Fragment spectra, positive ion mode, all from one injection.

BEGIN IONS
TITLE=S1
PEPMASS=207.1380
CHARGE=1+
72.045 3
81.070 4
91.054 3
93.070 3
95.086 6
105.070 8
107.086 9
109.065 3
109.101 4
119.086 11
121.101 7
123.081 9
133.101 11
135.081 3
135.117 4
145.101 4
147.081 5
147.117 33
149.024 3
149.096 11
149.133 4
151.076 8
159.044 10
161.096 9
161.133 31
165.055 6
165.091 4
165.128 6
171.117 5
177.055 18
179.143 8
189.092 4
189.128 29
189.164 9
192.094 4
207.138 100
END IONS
The ion is C13H19O2+. (p = 1.00). Retention 17.0 min.
Peak formulas, by exact mass: 81.070 C6H9+; 91.054 C7H7+; 93.070 C7H9+; 95.086 C7H11+; 105.070 C8H9+; 107.086 C8H11+; 109.065 C7H9O+ (C6H10O lost); 109.101 C8H13+ (C5H6O2 lost); 119.086 C9H11+ (C4H8O2 lost); 121.101 C9H13+ (C4H6O2 lost); 123.081 C8H11O+ (C5H8O lost); 133.101 C10H13+ (C3H6O2 lost); 135.081 C9H11O+ (C4H8O lost); 135.117 C10H15+ (C3H4O2 lost); 145.101 C11H13+ (C2H6O2 lost); 147.081 C10H11O+ (C3H8O lost); 147.117 C11H15+ (C2H4O2 lost); 149.096 C10H13O+ (C3H6O lost); 149.133 C11H17+ (C2H2O2 lost); 151.076 C9H11O2+ (C4H8 lost); 161.096 C11H13O+ (C2H6O lost); 161.133 C12H17+ (CH2O2 lost); 165.091 C10H13O2+ (C3H6 lost); 165.128 C11H17O+ (C2H2O lost); 171.117 C13H15+ (2 H2O lost); 179.143 C12H19O+ (CO lost); 189.128 C13H17O+ (H2O lost); 207.138 C13H19O2+ precursor

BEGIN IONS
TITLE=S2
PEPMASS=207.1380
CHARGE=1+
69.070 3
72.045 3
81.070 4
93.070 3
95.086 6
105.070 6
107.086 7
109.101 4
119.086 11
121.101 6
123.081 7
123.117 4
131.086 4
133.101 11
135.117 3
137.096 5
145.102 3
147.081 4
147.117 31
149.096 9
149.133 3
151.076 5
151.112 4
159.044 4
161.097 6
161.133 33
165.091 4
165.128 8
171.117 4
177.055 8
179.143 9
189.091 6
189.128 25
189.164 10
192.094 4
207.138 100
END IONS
The ion is C13H19O2+. (p = 1.00). Retention 16.8 min.
Peak formulas, by exact mass: 69.070 C5H9+; 81.070 C6H9+; 93.070 C7H9+; 95.086 C7H11+; 105.070 C8H9+; 107.086 C8H11+; 109.101 C8H13+ (C5H6O2 lost); 119.086 C9H11+ (C4H8O2 lost); 121.101 C9H13+ (C4H6O2 lost); 123.081 C8H11O+ (C5H8O lost); 123.117 C9H15+ (C4H4O2 lost); 131.086 C10H11+ (C3H8O2 lost); 133.101 C10H13+ (C3H6O2 lost); 135.117 C10H15+ (C3H4O2 lost); 137.096 C9H13O+ (C4H6O lost); 145.102 C11H13+ (C2H6O2 lost); 147.081 C10H11O+ (C3H8O lost); 147.117 C11H15+ (C2H4O2 lost); 149.096 C10H13O+ (C3H6O lost); 149.133 C11H17+ (C2H2O2 lost); 151.076 C9H11O2+ (C4H8 lost); 151.112 C10H15O+ (C3H4O lost); 161.097 C11H13O+ (C2H6O lost); 161.133 C12H17+ (CH2O2 lost); 165.091 C10H13O2+ (C3H6 lost); 165.128 C11H17O+ (C2H2O lost); 171.117 C13H15+ (2 H2O lost); 179.143 C12H19O+ (CO lost); 189.128 C13H17O+ (H2O lost); 207.138 C13H19O2+ precursor

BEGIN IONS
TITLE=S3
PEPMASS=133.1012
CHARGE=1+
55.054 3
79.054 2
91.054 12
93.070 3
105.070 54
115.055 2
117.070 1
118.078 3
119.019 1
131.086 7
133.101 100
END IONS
The ion is C10H13+. (p = 1.00). Retention 16.7 min.
Peak formulas, by exact mass: 55.054 C4H7+ (C6H6 lost); 91.054 C7H7+ (C3H6 lost); 93.070 C7H9+ (C3H4 lost); 105.070 C8H9+ (C2H4 lost); 133.101 C10H13+ precursor

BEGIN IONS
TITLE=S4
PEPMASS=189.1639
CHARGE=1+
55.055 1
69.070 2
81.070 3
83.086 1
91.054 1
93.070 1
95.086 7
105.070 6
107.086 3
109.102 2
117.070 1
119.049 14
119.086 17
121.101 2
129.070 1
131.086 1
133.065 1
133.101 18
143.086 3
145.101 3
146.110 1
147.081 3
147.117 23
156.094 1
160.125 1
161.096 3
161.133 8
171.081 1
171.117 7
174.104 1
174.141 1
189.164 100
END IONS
The ion is C14H21+. May be an in-source fragment. (p = 1.00). Retention 17.2 min.
Peak formulas, by exact mass: 69.070 C5H9+; 81.070 C6H9+; 83.086 C6H11+; 91.054 C7H7+ (C7H14 lost); 93.070 C7H9+ (C7H12 lost); 95.086 C7H11+ (C7H10 lost); 105.070 C8H9+ (C6H12 lost); 107.086 C8H11+ (C6H10 lost); 109.102 C8H13+ (C6H8 lost); 119.086 C9H11+ (C5H10 lost); 121.101 C9H13+ (C5H8 lost); 131.086 C10H11+ (C4H10 lost); 133.101 C10H13+ (C4H8 lost); 145.101 C11H13+ (C3H8 lost); 147.117 C11H15+ (C3H6 lost); 161.133 C12H17+ (C2H4 lost); 189.164 C14H21+ precursor

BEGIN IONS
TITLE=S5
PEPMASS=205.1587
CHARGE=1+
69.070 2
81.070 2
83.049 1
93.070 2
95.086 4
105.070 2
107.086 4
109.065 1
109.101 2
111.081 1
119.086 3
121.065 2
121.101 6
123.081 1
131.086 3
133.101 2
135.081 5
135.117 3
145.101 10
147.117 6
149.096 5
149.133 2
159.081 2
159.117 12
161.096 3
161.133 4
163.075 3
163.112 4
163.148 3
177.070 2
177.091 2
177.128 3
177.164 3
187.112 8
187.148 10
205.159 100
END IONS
The ion is C14H21O+. (p = 1.00). Retention 17.0 min.
Peak formulas, by exact mass: 69.070 C5H9+; 81.070 C6H9+; 83.049 C5H7O+; 93.070 C7H9+; 95.086 C7H11+; 105.070 C8H9+; 107.086 C8H11+ (C6H10O lost); 109.065 C7H9O+ (C7H12 lost); 109.101 C8H13+ (C6H8O lost); 111.081 C7H11O+ (C7H10 lost); 119.086 C9H11+ (C5H10O lost); 121.065 C8H9O+ (C6H12 lost); 121.101 C9H13+ (C5H8O lost); 123.081 C8H11O+ (C6H10 lost); 131.086 C10H11+ (C4H10O lost); 133.101 C10H13+ (C4H8O lost); 135.081 C9H11O+ (C5H10 lost); 135.117 C10H15+ (C4H6O lost); 145.101 C11H13+ (C3H8O lost); 147.117 C11H15+ (C3H6O lost); 149.096 C10H13O+ (C4H8 lost); 149.133 C11H17+ (C3H4O lost); 159.117 C12H15+ (C2H6O lost); 161.096 C11H13O+ (C3H8 lost); 161.133 C12H17+ (C2H4O lost); 163.112 C11H15O+ (C3H6 lost); 163.148 C12H19+ (C2H2O lost); 177.128 C12H17O+ (C2H4 lost); 177.164 C13H21+ (CO lost); 187.148 C14H19+ (H2O lost); 205.159 C14H21O+ precursor

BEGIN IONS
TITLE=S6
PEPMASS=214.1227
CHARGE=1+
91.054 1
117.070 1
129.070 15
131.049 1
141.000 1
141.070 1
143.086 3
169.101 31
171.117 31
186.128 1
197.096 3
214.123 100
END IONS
The ion is C14H16NO+. (p = 1.00). Retention 16.9 min.
Peak formulas, by exact mass: 129.070 C10H9+ (C4H7NO lost); 143.086 C11H11+ (C3H5NO lost); 169.101 C13H13+ (CH3NO lost); 171.117 C13H15+ (HNCO lost); 197.096 C14H13O+ (NH3 lost); 214.123 C14H16NO+ precursor

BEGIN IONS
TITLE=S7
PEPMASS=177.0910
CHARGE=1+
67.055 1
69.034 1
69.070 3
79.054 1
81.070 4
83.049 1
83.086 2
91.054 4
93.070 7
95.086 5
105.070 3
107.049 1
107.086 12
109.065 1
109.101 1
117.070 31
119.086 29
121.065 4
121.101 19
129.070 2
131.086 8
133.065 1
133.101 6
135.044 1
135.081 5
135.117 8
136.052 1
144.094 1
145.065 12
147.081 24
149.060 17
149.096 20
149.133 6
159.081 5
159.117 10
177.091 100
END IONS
The ion is C11H13O2+. (p = 1.00). Retention 17.2 min.
Peak formulas, by exact mass: 69.034 C4H5O+; 69.070 C5H9+; 79.054 C6H7+ (C5H6O2 lost); 81.070 C6H9+ (C5H4O2 lost); 91.054 C7H7+ (C4H6O2 lost); 93.070 C7H9+ (C4H4O2 lost); 95.086 C7H11+ (C4H2O2 lost); 105.070 C8H9+ (C3H4O2 lost); 107.086 C8H11+ (C3H2O2 lost); 117.070 C9H9+ (C2H4O2 lost); 119.086 C9H11+ (C2H2O2 lost); 121.065 C8H9O+ (C3H4O lost); 121.101 C9H13+ (C2O2 lost); 129.070 C10H9+ (CH4O2 lost); 131.086 C10H11+ (CH2O2 lost); 133.101 C10H13+ (CO2 lost); 135.081 C9H11O+ (C2H2O lost); 145.065 C10H9O+ (CH4O lost); 147.081 C10H11O+ (CH2O lost); 149.060 C9H9O2+ (C2H4 lost); 149.096 C10H13O+ (CO lost); 159.081 C11H11O+ (H2O lost); 177.091 C11H13O2+ precursor

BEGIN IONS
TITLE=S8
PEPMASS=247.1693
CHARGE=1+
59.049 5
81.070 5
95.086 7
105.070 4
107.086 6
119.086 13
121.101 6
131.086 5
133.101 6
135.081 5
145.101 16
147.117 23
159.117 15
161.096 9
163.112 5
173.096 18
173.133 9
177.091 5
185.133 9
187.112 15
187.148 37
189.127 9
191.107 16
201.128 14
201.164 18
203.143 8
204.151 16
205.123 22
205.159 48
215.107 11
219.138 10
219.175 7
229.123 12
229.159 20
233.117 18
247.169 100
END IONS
The ion is C16H23O2+. (p = 0.99). Retention 16.9 min.
Peak formulas, by exact mass: 59.049 C3H7O+; 81.070 C6H9+; 95.086 C7H11+; 105.070 C8H9+; 107.086 C8H11+; 119.086 C9H11+; 121.101 C9H13+; 131.086 C10H11+; 133.101 C10H13+; 135.081 C9H11O+; 145.101 C11H13+; 147.117 C11H15+; 159.117 C12H15+ (C4H8O2 lost); 161.096 C11H13O+ (C5H10O lost); 163.112 C11H15O+ (C5H8O lost); 173.096 C12H13O+ (C4H10O lost); 173.133 C13H17+ (C3H6O2 lost); 177.091 C11H13O2+ (C5H10 lost); 185.133 C14H17+ (C2H6O2 lost); 187.112 C13H15O+ (C3H8O lost); 187.148 C14H19+ (C2H4O2 lost); 189.127 C13H17O+ (C3H6O lost); 191.107 C12H15O2+ (C4H8 lost); 201.128 C14H17O+ (C2H6O lost); 201.164 C15H21+ (CH2O2 lost); 203.143 C14H19O+ (C2H4O lost); 204.151 C14H20O+•; 205.123 C13H17O2+ (C3H6 lost); 205.159 C14H21O+ (C2H2O lost); 219.138 C14H19O2+ (C2H4 lost); 219.175 C15H23O+ (CO lost); 229.159 C16H21O+ (H2O lost); 247.169 C16H23O2+ precursor

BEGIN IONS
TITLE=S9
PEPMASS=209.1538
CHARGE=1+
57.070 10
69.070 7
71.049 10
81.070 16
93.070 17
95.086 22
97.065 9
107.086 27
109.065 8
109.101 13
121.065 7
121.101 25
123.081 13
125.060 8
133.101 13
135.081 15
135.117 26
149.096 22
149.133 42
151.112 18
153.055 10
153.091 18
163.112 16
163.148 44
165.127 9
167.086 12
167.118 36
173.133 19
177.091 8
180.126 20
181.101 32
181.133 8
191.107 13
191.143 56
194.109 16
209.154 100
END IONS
The ion is C13H21O2+. (p = 1.00). Retention 17.1 min.
Peak formulas, by exact mass: 57.070 C4H9+; 69.070 C5H9+; 71.049 C4H7O+; 81.070 C6H9+; 93.070 C7H9+; 95.086 C7H11+; 97.065 C6H9O+; 107.086 C8H11+; 109.065 C7H9O+; 109.101 C8H13+; 121.065 C8H9O+ (C5H12O lost); 121.101 C9H13+ (C4H8O2 lost); 123.081 C8H11O+ (C5H10O lost); 125.060 C7H9O2+ (C6H12 lost); 133.101 C10H13+ (C3H8O2 lost); 135.081 C9H11O+ (C4H10O lost); 135.117 C10H15+ (C3H6O2 lost); 149.096 C10H13O+ (C3H8O lost); 149.133 C11H17+ (C2H4O2 lost); 151.112 C10H15O+ (C3H6O lost); 153.091 C9H13O2+ (C4H8 lost); 163.112 C11H15O+ (C2H6O lost); 163.148 C12H19+ (CH2O2 lost); 165.127 C11H17O+ (C2H4O lost); 173.133 C13H17+ (2 H2O lost); 191.143 C13H19O+ (H2O lost); 209.154 C13H21O2+ precursor
Chance of each structure for C13H20O2 [M+H]+: CC(=O)C=CC12OC1(C)CCCC2(C)C 14%; hydroxy-beta-ionone, CC(=O)C=CC1=C(C)CC(O)CC1(C)C 4%; none of these 82%

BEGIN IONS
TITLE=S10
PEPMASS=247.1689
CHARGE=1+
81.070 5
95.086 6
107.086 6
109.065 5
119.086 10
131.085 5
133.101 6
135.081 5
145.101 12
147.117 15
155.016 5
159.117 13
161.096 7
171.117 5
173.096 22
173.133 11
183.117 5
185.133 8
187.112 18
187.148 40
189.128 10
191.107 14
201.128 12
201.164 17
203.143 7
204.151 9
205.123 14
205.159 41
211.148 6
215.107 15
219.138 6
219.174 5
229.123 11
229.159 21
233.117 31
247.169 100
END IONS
The ion is C16H23O2+. (p = 0.99). Retention 17.1 min.
Peak formulas, by exact mass: 81.070 C6H9+; 95.086 C7H11+; 107.086 C8H11+; 109.065 C7H9O+; 119.086 C9H11+; 131.085 C10H11+; 133.101 C10H13+; 135.081 C9H11O+; 145.101 C11H13+; 147.117 C11H15+; 159.117 C12H15+ (C4H8O2 lost); 161.096 C11H13O+ (C5H10O lost); 171.117 C13H15+ (C3H8O2 lost); 173.096 C12H13O+ (C4H10O lost); 173.133 C13H17+ (C3H6O2 lost); 183.117 C14H15+ (C2H8O2 lost); 185.133 C14H17+ (C2H6O2 lost); 187.112 C13H15O+ (C3H8O lost); 187.148 C14H19+ (C2H4O2 lost); 189.128 C13H17O+ (C3H6O lost); 191.107 C12H15O2+ (C4H8 lost); 201.128 C14H17O+ (C2H6O lost); 201.164 C15H21+ (CH2O2 lost); 203.143 C14H19O+ (C2H4O lost); 204.151 C14H20O+•; 205.123 C13H17O2+ (C3H6 lost); 205.159 C14H21O+ (C2H2O lost); 211.148 C16H19+ (2 H2O lost); 219.138 C14H19O2+ (C2H4 lost); 219.174 C15H23O+ (CO lost); 229.159 C16H21O+ (H2O lost); 247.169 C16H23O2+ precursor

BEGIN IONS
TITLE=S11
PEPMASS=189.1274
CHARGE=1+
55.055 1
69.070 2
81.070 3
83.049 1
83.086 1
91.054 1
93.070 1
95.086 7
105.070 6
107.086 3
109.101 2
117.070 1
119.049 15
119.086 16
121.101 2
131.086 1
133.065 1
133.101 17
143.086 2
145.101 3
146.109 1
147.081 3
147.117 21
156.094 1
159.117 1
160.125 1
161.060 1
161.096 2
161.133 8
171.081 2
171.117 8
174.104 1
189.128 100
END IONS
The ion is C13H17O+. (p = 1.00). Retention 17.1 min.
Peak formulas, by exact mass: 69.070 C5H9+; 81.070 C6H9+; 83.086 C6H11+; 93.070 C7H9+ (C6H8O lost); 95.086 C7H11+ (C6H6O lost); 105.070 C8H9+ (C5H8O lost); 107.086 C8H11+ (C5H6O lost); 109.101 C8H13+ (C5H4O lost); 119.049 C8H7O+ (C5H10 lost); 119.086 C9H11+ (C4H6O lost); 121.101 C9H13+ (C4H4O lost); 131.086 C10H11+ (C3H6O lost); 133.065 C9H9O+ (C4H8 lost); 133.101 C10H13+ (C3H4O lost); 143.086 C11H11+ (C2H6O lost); 145.101 C11H13+ (C2H4O lost); 147.081 C10H11O+ (C3H6 lost); 147.117 C11H15+ (C2H2O lost); 161.096 C11H13O+ (C2H4 lost); 161.133 C12H17+ (CO lost); 171.117 C13H15+ (H2O lost); 189.128 C13H17O+ precursor

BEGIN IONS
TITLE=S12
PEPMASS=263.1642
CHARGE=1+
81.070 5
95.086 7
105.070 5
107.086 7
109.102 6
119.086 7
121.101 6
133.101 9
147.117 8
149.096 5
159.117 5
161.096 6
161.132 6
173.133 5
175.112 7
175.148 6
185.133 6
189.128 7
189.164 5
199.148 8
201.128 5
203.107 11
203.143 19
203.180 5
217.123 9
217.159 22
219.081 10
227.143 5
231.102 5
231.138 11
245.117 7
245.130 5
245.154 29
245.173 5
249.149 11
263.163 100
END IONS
The ion is C16H23O3+. (p = 1.00). Retention 17.2 min.
Peak formulas, by exact mass: 81.070 C6H9+; 95.086 C7H11+; 105.070 C8H9+; 107.086 C8H11+; 109.102 C8H13+; 119.086 C9H11+; 121.101 C9H13+; 133.101 C10H13+; 147.117 C11H15+; 149.096 C10H13O+; 159.117 C12H15+; 161.096 C11H13O+; 161.132 C12H17+; 173.133 C13H17+ (C3H6O3 lost); 175.112 C12H15O+ (C4H8O2 lost); 175.148 C13H19+ (C3H4O3 lost); 185.133 C14H17+ (C2H6O3 lost); 189.128 C13H17O+ (C3H6O2 lost); 189.164 C14H21+ (C2H2O3 lost); 199.148 C15H19+ (CH2O2 + H2O lost); 201.128 C14H17O+ (C2H6O2 lost); 203.107 C13H15O2+ (C3H8O lost); 203.143 C14H19O+ (C2H4O2 lost); 217.123 C14H17O2+ (C2H6O lost); 217.159 C15H21O+ (CH2O2 lost); 227.143 C16H19O+ (2 H2O lost); 231.138 C15H19O2+ (CH4O lost); 245.154 C16H21O2+ (H2O lost); 249.149 C15H21O3+ (CH2 lost); 263.163 C16H23O3+ precursor

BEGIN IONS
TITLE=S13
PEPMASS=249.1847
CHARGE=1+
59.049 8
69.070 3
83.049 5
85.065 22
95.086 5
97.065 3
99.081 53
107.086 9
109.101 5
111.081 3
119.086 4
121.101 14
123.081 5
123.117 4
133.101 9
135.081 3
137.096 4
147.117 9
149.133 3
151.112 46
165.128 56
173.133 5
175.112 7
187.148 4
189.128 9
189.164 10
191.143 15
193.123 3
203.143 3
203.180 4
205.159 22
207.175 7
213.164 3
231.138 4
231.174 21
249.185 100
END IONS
The ion is C16H25O2+. (p = 0.99). Retention 16.9 min.
Peak formulas, by exact mass: 59.049 C3H7O+; 69.070 C5H9+; 83.049 C5H7O+; 85.065 C5H9O+; 95.086 C7H11+; 97.065 C6H9O+; 99.081 C6H11O+; 107.086 C8H11+; 109.101 C8H13+; 111.081 C7H11O+; 119.086 C9H11+; 121.101 C9H13+; 123.081 C8H11O+; 123.117 C9H15+; 133.101 C10H13+; 135.081 C9H11O+; 137.096 C9H13O+; 147.117 C11H15+; 149.133 C11H17+; 151.112 C10H15O+ (C6H10O lost); 165.128 C11H17O+ (C5H8O lost); 173.133 C13H17+ (C3H8O2 lost); 175.112 C12H15O+ (C4H10O lost); 187.148 C14H19+ (C2H6O2 lost); 189.128 C13H17O+ (C3H8O lost); 189.164 C14H21+ (C2H4O2 lost); 191.143 C13H19O+ (C3H6O lost); 193.123 C12H17O2+ (C4H8 lost); 203.143 C14H19O+ (C2H6O lost); 203.180 C15H23+ (CH2O2 lost); 205.159 C14H21O+ (C2H4O lost); 207.175 C14H23O+ (C2H2O lost); 213.164 C16H21+ (2 H2O lost); 231.174 C16H23O+ (H2O lost); 249.185 C16H25O2+ precursor

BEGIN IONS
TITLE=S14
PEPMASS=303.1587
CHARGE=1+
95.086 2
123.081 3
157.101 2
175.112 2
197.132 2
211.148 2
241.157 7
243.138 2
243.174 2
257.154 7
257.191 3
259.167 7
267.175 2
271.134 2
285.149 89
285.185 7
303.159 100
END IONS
The ion is C18H23O4+. (p = 1.00). Retention 16.7 min.
Peak formulas, by exact mass: 257.154 C17H21O2+ (CH2O2 lost); 285.149 C18H21O3+ (H2O lost); 303.159 C18H23O4+ precursor

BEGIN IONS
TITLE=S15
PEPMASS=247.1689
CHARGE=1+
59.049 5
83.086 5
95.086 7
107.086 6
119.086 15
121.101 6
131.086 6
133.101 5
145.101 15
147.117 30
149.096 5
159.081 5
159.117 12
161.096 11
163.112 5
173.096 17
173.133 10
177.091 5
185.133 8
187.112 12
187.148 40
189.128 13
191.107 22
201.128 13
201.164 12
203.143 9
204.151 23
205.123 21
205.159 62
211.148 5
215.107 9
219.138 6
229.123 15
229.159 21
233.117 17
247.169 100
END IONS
The ion is C16H23O2+. (p = 0.99). Retention 16.7 min.
Peak formulas, by exact mass: 59.049 C3H7O+; 83.086 C6H11+; 95.086 C7H11+; 107.086 C8H11+; 119.086 C9H11+; 121.101 C9H13+; 131.086 C10H11+; 133.101 C10H13+; 145.101 C11H13+; 147.117 C11H15+; 149.096 C10H13O+ (C6H10O lost); 159.081 C11H11O+ (C5H12O lost); 159.117 C12H15+ (C4H8O2 lost); 161.096 C11H13O+ (C5H10O lost); 163.112 C11H15O+ (C5H8O lost); 173.096 C12H13O+ (C4H10O lost); 173.133 C13H17+ (C3H6O2 lost); 177.091 C11H13O2+ (C5H10 lost); 185.133 C14H17+ (C2H6O2 lost); 187.112 C13H15O+ (C3H8O lost); 187.148 C14H19+ (C2H4O2 lost); 189.128 C13H17O+ (C3H6O lost); 191.107 C12H15O2+ (C4H8 lost); 201.128 C14H17O+ (C2H6O lost); 201.164 C15H21+ (CH2O2 lost); 203.143 C14H19O+ (C2H4O lost); 204.151 C14H20O+•; 205.123 C13H17O2+ (C3H6 lost); 205.159 C14H21O+ (C2H2O lost); 211.148 C16H19+ (2 H2O lost); 219.138 C14H19O2+ (C2H4 lost); 229.159 C16H21O+ (H2O lost); 247.169 C16H23O2+ precursor

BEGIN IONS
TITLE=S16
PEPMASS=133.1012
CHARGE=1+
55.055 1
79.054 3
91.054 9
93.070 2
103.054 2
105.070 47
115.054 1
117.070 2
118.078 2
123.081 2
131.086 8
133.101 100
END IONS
The ion is C10H13+. (p = 1.00). Retention 17.1 min.
Peak formulas, by exact mass: 79.054 C6H7+ (C4H6 lost); 91.054 C7H7+ (C3H6 lost); 93.070 C7H9+ (C3H4 lost); 105.070 C8H9+ (C2H4 lost); 133.101 C10H13+ precursor

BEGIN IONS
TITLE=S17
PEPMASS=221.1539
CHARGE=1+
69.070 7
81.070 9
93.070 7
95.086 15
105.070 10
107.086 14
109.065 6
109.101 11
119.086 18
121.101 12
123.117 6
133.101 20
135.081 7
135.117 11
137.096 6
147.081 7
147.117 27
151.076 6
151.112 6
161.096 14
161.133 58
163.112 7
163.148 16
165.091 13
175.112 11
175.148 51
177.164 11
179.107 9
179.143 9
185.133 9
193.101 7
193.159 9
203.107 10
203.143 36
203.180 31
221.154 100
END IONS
The ion is C14H21O2+. (p = 1.00). Retention 17.0 min.
Peak formulas, by exact mass: 69.070 C5H9+; 81.070 C6H9+; 93.070 C7H9+; 95.086 C7H11+; 105.070 C8H9+; 107.086 C8H11+; 109.065 C7H9O+; 109.101 C8H13+; 119.086 C9H11+; 121.101 C9H13+; 123.117 C9H15+ (C5H6O2 lost); 133.101 C10H13+ (C4H8O2 lost); 135.081 C9H11O+ (C5H10O lost); 135.117 C10H15+ (C4H6O2 lost); 137.096 C9H13O+ (C5H8O lost); 147.081 C10H11O+ (C4H10O lost); 147.117 C11H15+ (C3H6O2 lost); 151.076 C9H11O2+ (C5H10 lost); 151.112 C10H15O+ (C4H6O lost); 161.096 C11H13O+ (C3H8O lost); 161.133 C12H17+ (C2H4O2 lost); 163.112 C11H15O+ (C3H6O lost); 163.148 C12H19+ (C2H2O2 lost); 165.091 C10H13O2+ (C4H8 lost); 175.112 C12H15O+ (C2H6O lost); 175.148 C13H19+ (CH2O2 lost); 177.164 C13H21+ (CO2 lost); 179.107 C11H15O2+ (C3H6 lost); 179.143 C12H19O+ (C2H2O lost); 185.133 C14H17+ (2 H2O lost); 193.159 C13H21O+ (CO lost); 203.143 C14H19O+ (H2O lost); 221.154 C14H21O2+ precursor

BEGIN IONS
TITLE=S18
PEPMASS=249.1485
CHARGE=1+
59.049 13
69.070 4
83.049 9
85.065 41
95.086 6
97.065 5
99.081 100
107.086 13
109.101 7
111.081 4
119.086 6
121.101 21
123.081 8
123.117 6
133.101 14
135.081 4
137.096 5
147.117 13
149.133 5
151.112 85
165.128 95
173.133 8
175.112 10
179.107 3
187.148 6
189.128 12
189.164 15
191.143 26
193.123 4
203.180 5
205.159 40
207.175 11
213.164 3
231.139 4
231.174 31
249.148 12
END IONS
The ion is C15H21O3+. (p = 1.00). Retention 16.8 min.
Peak formulas, by exact mass: 59.049 C3H7O+; 69.070 C5H9+; 83.049 C5H7O+; 85.065 C5H9O+; 95.086 C7H11+; 97.065 C6H9O+; 99.081 C6H11O+; 107.086 C8H11+; 109.101 C8H13+; 111.081 C7H11O+; 119.086 C9H11+; 121.101 C9H13+; 123.081 C8H11O+; 123.117 C9H15+; 133.101 C10H13+; 135.081 C9H11O+; 137.096 C9H13O+; 147.117 C11H15+; 149.133 C11H17+; 151.112 C10H15O+ (C5H6O2 lost); 165.128 C11H17O+ (C4H4O2 lost); 173.133 C13H17+ (C2H4O3 lost); 175.112 C12H15O+ (C3H6O2 lost); 187.148 C14H19+ (CH2O3 lost); 189.128 C13H17O+ (C2H4O2 lost); 191.143 C13H19O+ (C2H2O2 lost); 193.123 C12H17O2+ (C3H4O lost); 205.159 C14H21O+ (CO2 lost); 249.148 C15H21O3+ precursor

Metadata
Instrument: Q Exactive HF
Study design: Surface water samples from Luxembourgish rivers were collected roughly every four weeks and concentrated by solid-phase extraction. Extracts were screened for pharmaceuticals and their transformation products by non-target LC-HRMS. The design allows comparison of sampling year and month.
Method: LC-HRMS Q Exactive HF, positive mode
Extract: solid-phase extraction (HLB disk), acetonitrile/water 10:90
Material: river surface water
Setting: river, Luxembourg monitoring
Study: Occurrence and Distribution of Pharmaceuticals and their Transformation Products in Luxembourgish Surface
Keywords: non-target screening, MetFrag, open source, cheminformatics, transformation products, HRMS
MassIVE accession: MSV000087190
